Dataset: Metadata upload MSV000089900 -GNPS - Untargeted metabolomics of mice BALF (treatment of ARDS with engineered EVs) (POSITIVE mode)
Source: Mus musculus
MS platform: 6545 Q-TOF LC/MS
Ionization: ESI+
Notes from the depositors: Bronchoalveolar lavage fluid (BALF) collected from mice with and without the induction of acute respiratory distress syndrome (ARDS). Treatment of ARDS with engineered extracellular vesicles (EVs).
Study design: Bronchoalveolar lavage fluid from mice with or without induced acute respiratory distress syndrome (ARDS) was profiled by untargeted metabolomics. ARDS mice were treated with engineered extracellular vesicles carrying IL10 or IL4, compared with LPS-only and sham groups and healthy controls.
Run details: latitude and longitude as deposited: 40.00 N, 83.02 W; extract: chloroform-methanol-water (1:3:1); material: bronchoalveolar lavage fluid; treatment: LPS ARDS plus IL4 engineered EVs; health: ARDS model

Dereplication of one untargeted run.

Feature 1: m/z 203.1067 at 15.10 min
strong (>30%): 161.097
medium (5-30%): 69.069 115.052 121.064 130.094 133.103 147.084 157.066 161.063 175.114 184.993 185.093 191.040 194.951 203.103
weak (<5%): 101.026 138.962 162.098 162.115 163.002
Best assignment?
Ion C13H15O2+, likely [M+H]+ of C13H14O2; structure open.
Chance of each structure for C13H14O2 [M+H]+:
octadecanoyl-[ACP], C=C(C)C1Cc2cc(C(C)=O)ccc2O1 (0.36)
4,4-dimethyl-7,8-dimethylidene-3H-chromen-2-one, C=c1ccc2c(c1=C)OC(=O)CC2(C)C (0.03)
none of these (0.61)
Fragment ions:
69.069 = C5H9+
115.052 = C9H7+ (C4H8O2 lost)
121.064 = C8H9O+ (C5H6O lost)
133.103 = C10H13+ (C3H2O2 lost)
157.066 = C11H9O+ (C2H6O lost)
161.097 = C11H13O+ (C2H2O lost)

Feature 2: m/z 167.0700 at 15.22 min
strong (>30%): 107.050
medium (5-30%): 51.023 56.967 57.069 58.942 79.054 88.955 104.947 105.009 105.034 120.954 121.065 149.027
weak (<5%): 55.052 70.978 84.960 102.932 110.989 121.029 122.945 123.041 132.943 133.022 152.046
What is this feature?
Ion C9H11O3+, likely [M+H]+ of C9H10O3; structure open.
Chance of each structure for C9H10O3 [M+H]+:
3-(2-hydroxyphenyl)propanoate, O=C(O)CCc1ccccc1O (0.23)
3-(2-hydroxyphenyl)prop-1-ene-1,1-diol, OC(O)=CCc1ccccc1O (0.04)
none of these (0.73)
Fragment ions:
51.023 = C4H3+
79.054 = C6H7+ (C3H4O3 lost)
105.034 = C7H5O+ (C2H6O2 lost)
107.050 = C7H7O+ (C2H4O2 lost)
121.065 = C8H9O+ (CH2O2 lost)

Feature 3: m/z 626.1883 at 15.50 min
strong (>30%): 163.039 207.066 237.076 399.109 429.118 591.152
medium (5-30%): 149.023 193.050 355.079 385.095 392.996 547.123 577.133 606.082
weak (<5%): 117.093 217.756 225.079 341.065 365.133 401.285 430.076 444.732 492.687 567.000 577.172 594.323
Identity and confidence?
Ion C31H32NO13+, likely [M+NH4]+ of C31H28O13; structure open.
Chance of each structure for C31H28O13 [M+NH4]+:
COC(=O)c1ccc(C(=O)OCCOC(=O)c2ccc(C(=O)OCCOC(=O)c3ccc(C(=O)OCCO)cc3)cc2)cc1 (in silico) (0.15)
none of these (0.85)
Fragment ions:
149.023 = C8H5O3+
163.039 = C9H7O3+
193.050 = C10H9O4+
207.066 = C11H11O4+
237.076 = C12H13O5+
355.079 = C19H15O7+
429.118 = C22H21O9+
547.123 = C29H23O11+ (C2H9NO2 lost)
577.133 = C30H25O12+ (CH7NO lost)
591.152 = C31H27O12+ (H2O + NH3 lost)

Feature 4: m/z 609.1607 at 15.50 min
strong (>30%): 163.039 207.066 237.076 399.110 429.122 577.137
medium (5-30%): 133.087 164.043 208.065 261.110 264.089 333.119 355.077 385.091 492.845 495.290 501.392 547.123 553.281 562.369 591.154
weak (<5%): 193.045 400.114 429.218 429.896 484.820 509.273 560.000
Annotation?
Ion C31H29O13+, likely [M+H]+ of C31H28O13; structure open.
Fragment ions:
133.087 = C6H13O3+
163.039 = C9H7O3+
207.066 = C11H11O4+
237.076 = C12H13O5+
261.110 = C15H17O4+
355.077 = C19H15O7+
385.091 = C20H17O8+
547.123 = C29H23O11+ (C2H6O2 lost)
577.137 = C30H25O12+ (CH4O lost)
591.154 = C31H27O12+ (H2O lost)

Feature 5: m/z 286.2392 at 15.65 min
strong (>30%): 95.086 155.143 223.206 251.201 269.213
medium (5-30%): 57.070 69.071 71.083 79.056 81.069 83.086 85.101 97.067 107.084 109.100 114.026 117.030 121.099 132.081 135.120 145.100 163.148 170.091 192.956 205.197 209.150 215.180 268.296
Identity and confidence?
Ion C16H32NO3+, likely [M+NH4]+ of C16H28O3; structure open.
Fragment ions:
57.070 = C4H9+
69.071 = C5H9+
81.069 = C6H9+
83.086 = C6H11+
85.101 = C6H13+
95.086 = C7H11+
107.084 = C8H11+
109.100 = C8H13+
145.100 = C11H13+
155.143 = C10H19O+
205.197 = C15H25+ (CH7NO3 lost)
215.180 = C16H23+ (H9NO3 lost)
223.206 = C15H27O+ (CH5NO2 lost)
251.201 = C16H27O2+ (H2O + NH3 lost)
269.213 = C16H29O3+ (NH3 lost)

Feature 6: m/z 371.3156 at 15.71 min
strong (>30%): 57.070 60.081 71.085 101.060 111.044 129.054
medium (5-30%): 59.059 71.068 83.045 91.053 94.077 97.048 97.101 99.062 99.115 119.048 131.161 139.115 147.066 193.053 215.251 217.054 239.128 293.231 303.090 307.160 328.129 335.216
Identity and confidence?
The ion is C22H43O4+.
Fragment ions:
57.070 = C4H9+
71.085 = C5H11+
91.053 = C7H7+
97.101 = C7H13+
99.115 = C7H15+
101.060 = C5H9O2+
111.044 = C6H7O2+
119.048 = C8H7O+
129.054 = C6H9O3+
147.066 = C6H11O4+

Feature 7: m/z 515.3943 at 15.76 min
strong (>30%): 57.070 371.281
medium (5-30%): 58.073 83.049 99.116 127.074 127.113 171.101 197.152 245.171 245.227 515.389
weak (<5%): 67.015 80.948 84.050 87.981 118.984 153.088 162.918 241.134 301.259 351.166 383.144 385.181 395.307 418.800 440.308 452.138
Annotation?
Ion C29H55O7+, likely [M+H]+ of C29H54O7; structure open. Likely class: Fatty Acyls.
Chance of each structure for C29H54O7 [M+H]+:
CCCCC(CC)C(=O)OCC(CO)(COC(=O)C(CC)CCCC)COC(=O)C(CC)CCCC (0.23)
CCCC(CCC)C(=O)OCC(CO)(COC(=O)C(CCC)CCC)COC(=O)C(CCC)CCC (in silico) (0.08)
none of these (0.69)
Fragment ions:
57.070 = C4H9+
83.049 = C5H7O+
99.116 = C7H15+
127.074 = C7H11O2+
127.113 = C8H15O+
171.101 = C9H15O3+
197.152 = C12H21O2+
245.227 = C18H29+
371.281 = C21H39O5+
515.389 = precursor

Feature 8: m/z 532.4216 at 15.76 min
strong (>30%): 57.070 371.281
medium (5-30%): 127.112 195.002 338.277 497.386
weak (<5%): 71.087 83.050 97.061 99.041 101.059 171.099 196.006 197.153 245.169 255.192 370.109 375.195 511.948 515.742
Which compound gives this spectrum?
Ion C29H58NO7+, likely [M+NH4]+ of C29H54O7; structure open. Likely class: Fatty Acyls.
Chance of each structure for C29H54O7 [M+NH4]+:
CCCCC(CC)C(=O)OCC(CO)(COC(=O)C(CC)CCCC)COC(=O)C(CC)CCCC (0.39)
CCCC(CCC)C(=O)OCC(CO)(COC(=O)C(CCC)CCC)COC(=O)C(CCC)CCC (in silico) (0.05)
CCCCCCCC(=O)OCC(CO)(COC(=O)CCCCCCC)COC(=O)CCCCCCC (0.03)
none of these (0.53)
Fragment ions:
57.070 = C4H9+
127.112 = C8H15O+
371.281 = C21H39O5+
497.386 = C29H53O6+ (H2O + NH3 lost)

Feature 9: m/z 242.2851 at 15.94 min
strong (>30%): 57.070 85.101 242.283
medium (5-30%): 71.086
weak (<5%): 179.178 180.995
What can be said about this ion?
The ion is C16H36N+. Likely class: Organonitrogen compounds.
Fragment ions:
57.070 = C4H9+
71.086 = C5H11+
85.101 = C6H13+
242.283 = precursor

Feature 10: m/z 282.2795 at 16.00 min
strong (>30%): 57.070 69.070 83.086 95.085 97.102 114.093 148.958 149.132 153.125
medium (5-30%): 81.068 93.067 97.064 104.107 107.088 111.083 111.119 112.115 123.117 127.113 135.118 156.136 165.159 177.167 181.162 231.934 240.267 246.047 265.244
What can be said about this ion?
The ion is C18H36NO+.
Fragment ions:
57.070 = C4H9+
69.070 = C5H9+
81.068 = C6H9+
83.086 = C6H11+
95.085 = C7H11+
97.064 = C6H9O+
97.102 = C7H13+
104.107 = C5H14NO+
123.117 = C9H15+
135.118 = C10H15+
149.132 = C11H17+
156.136 = C9H18NO+
240.267 = C16H34N+ (C2H2O lost)

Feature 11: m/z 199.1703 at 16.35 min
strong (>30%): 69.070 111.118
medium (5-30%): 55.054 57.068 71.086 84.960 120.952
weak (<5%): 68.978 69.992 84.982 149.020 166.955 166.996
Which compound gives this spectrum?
The ion is C12H23O2+.
Chance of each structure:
CC(C)C(=O)OCC(C)(C)C(O)C(C)C as [M+H-H2O]+ (0.16)
(1-hydroxy-2,2,4-trimethylpentan-3-yl) 2-methylpropanoate, CC(C)C(=O)OC(C(C)C)C(C)(C)CO as [M+H-H2O]+ (0.07)
[(Z)-oct-5-enyl] 2-methylpropanoate, CCC=CCCCCOC(=O)C(C)C as [M+H]+ (0.04)
none of these (0.73)
Fragment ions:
55.054 = C4H7+
57.068 = C4H9+
69.070 = C5H9+
71.086 = C5H11+
111.118 = C8H15+ (C4H8O2 lost)

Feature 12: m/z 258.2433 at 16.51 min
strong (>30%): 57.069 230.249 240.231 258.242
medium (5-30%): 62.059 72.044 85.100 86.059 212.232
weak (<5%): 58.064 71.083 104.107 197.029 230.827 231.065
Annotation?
Ion C15H32NO2+, likely [M+H]+ of C15H31NO2; structure open. Likely class: Carboxylic acids and derivatives.
Chance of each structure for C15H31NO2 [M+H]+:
CCCCCCCCCCCCN(C=O)CCO (in silico) (0.20)
none of these (0.80)
Fragment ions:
57.069 = C4H9+
62.059 = C2H8NO+
72.044 = C3H6NO+
85.100 = C6H13+
86.059 = C4H8NO+
230.249 = C14H32NO+ (CO lost)
240.231 = C15H30NO+ (H2O lost)
258.242 = precursor
